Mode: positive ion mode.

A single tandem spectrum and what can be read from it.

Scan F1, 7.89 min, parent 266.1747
145.1008=27;
175.0750=21;
185.1321=100 = C14H17+ loss of CH7NO3;
189.1269=27 = C13H17O+ loss of C2H7NO2;
195.1164=17 = C15H15+ loss of H9NO3;
203.1427=24 = C14H19O+ loss of CH5NO2;
213.1271=25 = C15H17O+ loss of 2 H2O + NH3;
231.1375=72 = C15H19O2+ loss of H2O + NH3;
249.1480=44 = C15H21O3+ loss of NH3;
266.1734=19 = C15H24NO3+ (precursor)
Interpretation: [M+NH4]+, C15H20O3, C=C1C(=O)OC2C1CCC(C)=CCCC1(C)OC21, parthenolide [level 2]
